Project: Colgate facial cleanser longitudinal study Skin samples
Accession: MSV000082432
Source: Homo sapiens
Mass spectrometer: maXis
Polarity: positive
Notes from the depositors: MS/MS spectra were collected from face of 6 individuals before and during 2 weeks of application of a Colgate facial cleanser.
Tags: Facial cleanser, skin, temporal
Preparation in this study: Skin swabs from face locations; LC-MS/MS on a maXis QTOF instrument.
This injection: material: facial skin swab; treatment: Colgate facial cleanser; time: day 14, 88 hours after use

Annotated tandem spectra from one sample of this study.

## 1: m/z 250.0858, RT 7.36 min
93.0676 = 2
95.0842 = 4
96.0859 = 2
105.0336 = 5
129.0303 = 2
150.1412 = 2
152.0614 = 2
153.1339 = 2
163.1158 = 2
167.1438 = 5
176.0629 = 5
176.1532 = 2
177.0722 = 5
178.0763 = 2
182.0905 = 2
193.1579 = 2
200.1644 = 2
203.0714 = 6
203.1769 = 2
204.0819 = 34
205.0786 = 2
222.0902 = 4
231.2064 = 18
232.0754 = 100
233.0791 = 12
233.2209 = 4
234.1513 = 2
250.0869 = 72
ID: C16H12NO2+; most likely C16H11NO2 as [M+H]+. No structure assigned. (p = 0.95).
Annotated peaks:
m/z 105.0336 C7H5O+
m/z 204.0819 C15H10N+
m/z 222.0902 C15H12NO+
m/z 232.0754 C16H10NO+
m/z 250.0869 C16H12NO2+ precursor
Candidates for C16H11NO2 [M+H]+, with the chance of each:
0.06 4-benzylideneisoquinoline-1,3-dione, O=C1NC(=O)c2ccccc2C1=Cc1ccccc1
0.04 2-Cyano-3,3-diphenylacrylic acid, N#CC(C(=O)O)=C(c1ccccc1)c1ccccc1
0.90 something else

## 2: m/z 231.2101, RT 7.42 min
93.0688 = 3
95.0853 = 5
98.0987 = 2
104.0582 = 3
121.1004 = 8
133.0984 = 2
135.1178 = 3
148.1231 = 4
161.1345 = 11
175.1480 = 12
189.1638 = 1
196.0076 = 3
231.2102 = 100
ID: Ion formula C17H27+; adduct and structure open. (p = 0.95).
Annotated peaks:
m/z 93.0688 C7H9+
m/z 95.0853 C7H11+
m/z 121.1004 C9H13+
m/z 135.1178 C10H15+
m/z 175.1480 C13H19+
m/z 189.1638 C14H21+
m/z 231.2102 C17H27+ precursor

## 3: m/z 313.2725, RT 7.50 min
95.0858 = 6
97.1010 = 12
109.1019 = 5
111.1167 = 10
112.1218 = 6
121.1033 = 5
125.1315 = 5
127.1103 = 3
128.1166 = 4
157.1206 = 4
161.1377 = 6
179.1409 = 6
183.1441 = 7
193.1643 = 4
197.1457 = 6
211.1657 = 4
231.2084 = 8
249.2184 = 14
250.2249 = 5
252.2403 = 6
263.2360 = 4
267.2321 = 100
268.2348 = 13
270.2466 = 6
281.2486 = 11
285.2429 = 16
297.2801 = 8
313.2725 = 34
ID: Ion formula C19H37O3+; adduct and structure open. (p = 0.96).
Annotated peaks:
m/z 95.0858 C7H11+
m/z 97.1010 C7H13+
m/z 109.1019 C8H13+
m/z 111.1167 C8H15+
m/z 125.1315 C9H17+
m/z 231.2084 C17H27+
m/z 263.2360 C18H31O+
m/z 267.2321 C17H31O2+
m/z 281.2486 C18H33O2+
m/z 285.2429 C17H33O3+
m/z 313.2725 C19H37O3+ precursor

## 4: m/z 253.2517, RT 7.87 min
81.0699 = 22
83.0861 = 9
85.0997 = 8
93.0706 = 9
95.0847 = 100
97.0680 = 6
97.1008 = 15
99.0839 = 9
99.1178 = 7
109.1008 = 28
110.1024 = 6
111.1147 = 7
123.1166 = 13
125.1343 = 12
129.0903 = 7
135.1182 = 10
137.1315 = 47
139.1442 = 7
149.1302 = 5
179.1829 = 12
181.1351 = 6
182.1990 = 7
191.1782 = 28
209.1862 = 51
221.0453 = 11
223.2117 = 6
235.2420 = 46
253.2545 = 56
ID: Ion formula C17H33O+; adduct and structure open. (p = 0.99).
Annotated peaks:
m/z 81.0699 C6H9+
m/z 83.0861 C6H11+
m/z 85.0997 C6H13+
m/z 93.0706 C7H9+
m/z 95.0847 C7H11+
m/z 97.1008 C7H13+
m/z 99.1178 C7H15+
m/z 109.1008 C8H13+
m/z 123.1166 C9H15+
m/z 137.1315 C10H17+
m/z 191.1782 C14H23+
m/z 235.2420 C17H31+
m/z 253.2545 C17H33O+ precursor

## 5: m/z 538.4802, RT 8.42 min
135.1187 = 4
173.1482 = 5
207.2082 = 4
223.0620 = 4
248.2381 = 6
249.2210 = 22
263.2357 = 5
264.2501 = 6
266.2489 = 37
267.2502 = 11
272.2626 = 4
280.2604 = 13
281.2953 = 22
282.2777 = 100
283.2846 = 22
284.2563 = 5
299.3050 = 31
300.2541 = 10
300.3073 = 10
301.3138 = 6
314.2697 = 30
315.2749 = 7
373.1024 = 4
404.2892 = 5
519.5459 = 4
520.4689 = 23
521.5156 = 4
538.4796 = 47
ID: Ion formula C33H64NO4+; adduct and structure open. (p = 0.99).
Annotated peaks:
m/z 248.2381 C17H30N+
m/z 249.2210 C17H29O+
m/z 263.2357 C18H31O+
m/z 266.2489 C17H32NO+
m/z 282.2777 C18H36NO+
m/z 284.2563 C17H34NO2+
m/z 300.2541 C17H34NO3+
m/z 314.2697 C18H36NO3+
m/z 520.4689 C33H62NO3+
m/z 538.4796 C33H64NO4+ precursor
